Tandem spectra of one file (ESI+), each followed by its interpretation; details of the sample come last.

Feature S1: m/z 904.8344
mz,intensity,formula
81.070,9,C6H9+
83.086,6,C6H11+
95.086,8,C7H11+
97.101,8,C7H13+
109.101,7,C8H13+
121.101,4,C9H13+
135.117,7,C10H15+
265.252,7,C18H33O+
339.289,6,C21H39O3+
341.305,6,C21H41O3+
575.505,6,C37H67O4+
577.519,31,C37H69O4+
579.533,10,C37H71O4+
603.535,60,C39H71O4+
605.552,100,C39H73O4+
606.551,6,
607.567,4,C39H75O4+
631.566,21,C41H75O4+
633.579,13,
ID: Lipid: TG 54:2 (C57H106O6, [M+NH4]+).

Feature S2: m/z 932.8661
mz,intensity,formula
67.054,4,C5H7+
69.070,3,
81.070,12,C6H9+
83.086,9,C6H11+
95.086,15,C7H11+
97.101,14,C7H13+
109.102,9,C8H13+
111.117,3,
123.117,3,
135.117,3,
137.133,4,
265.253,9,C18H33O+
549.490,14,C35H65O4+
577.519,32,C37H69O4+
603.538,18,C39H71O4+
605.551,78,C39H73O4+
631.567,63,C41H75O4+
633.582,100,C41H77O4+
659.598,40,C43H79O4+
661.613,9,C43H81O4+
687.623,4,
ID: [M+NH4]+ of TG 56:2, C59H110O6 (rule-based lipid annotation).

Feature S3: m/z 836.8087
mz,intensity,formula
59.050,7,C3H7O+
69.070,9,C5H9+
71.086,36,C5H11+
75.942,5,
81.070,6,C6H9+
83.085,9,C6H11+
85.101,37,C6H13+
95.085,8,C7H11+
97.102,10,C7H13+
292.893,7,
366.299,9,
537.521,37,
563.542,100,C37H71O3+
577.518,26,
778.986,7,
ID: Ion C53H106NO5+, likely [M+NH4]+ of C53H102O5; structure open. Class: Glycerolipids.

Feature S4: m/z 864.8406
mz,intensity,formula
69.070,10,C5H9+
71.086,58,C5H11+
85.101,51,C6H13+
390.418,10,
400.016,11,
413.054,11,
434.170,9,
454.371,10,
503.084,10,
565.554,40,C37H73O3+
577.523,11,
591.572,100,C39H75O3+
ID: Ion C55H110NO5+, likely [M+NH4]+ of C55H106O5; structure open. Class: Glycerolipids.

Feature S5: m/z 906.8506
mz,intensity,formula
88.112,7,C5H14N+
320.935,8,
574.222,8,
577.520,9,C37H69O4+
579.532,12,
605.549,100,C39H73O4+
607.566,58,C39H75O4+
633.576,39,
635.597,41,C41H79O4+
ID: [M+NH4]+ of TG 54:1, C57H108O6 (rule-based lipid annotation).

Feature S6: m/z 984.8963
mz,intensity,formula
318.948,13,
335.071,12,
395.222,13,
507.609,13,
575.500,27,
603.533,49,
685.613,100,C45H81O4+
715.609,13,
ID: [M+NH4]+ of TG 60:4, C63H114O6 (rule-based lipid annotation).

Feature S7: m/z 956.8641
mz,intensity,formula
67.055,7,C5H7+
81.070,7,C6H9+
95.086,14,C7H11+
97.101,10,C7H13+
135.116,9,C10H15+
367.318,7,
603.536,41,C39H71O4+
629.549,26,C41H73O4+
631.561,30,
657.581,100,C43H77O4+
658.591,9,
659.590,9,
685.618,12,
820.622,9,
ID: triacylglycerol; TG 58:4; C61H110O6; [M+NH4]+. Only the total of carbons and double bonds is known.

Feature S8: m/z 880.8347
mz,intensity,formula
71.086,6,C5H11+
81.070,3,
83.086,5,C6H11+
85.101,5,C6H13+
95.086,8,C7H11+
97.101,5,C7H13+
109.101,6,C8H13+
239.237,5,C16H31O+
267.269,4,C18H35O+
551.504,7,C35H67O4+
579.536,100,C37H71O4+
607.567,49,C39H75O4+
ID: Lipid: TG 52:0 (C55H106O6, [M+NH4]+).

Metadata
Organism: Homo sapiens
Mass spectrometer: Thermo Q Exactive Orbitrap
Sample metadata: genotype: THEM6 knockout 2 (CRISPR); extract: butanol-methanol 1:1; material: prostate cancer cells; strain: 22Rv1; chromatography: Reversed phase; Acquity CSH C18 (100 x 2.1mm, 1.7um); condition: 22rv1_T6_KO2
Dataset: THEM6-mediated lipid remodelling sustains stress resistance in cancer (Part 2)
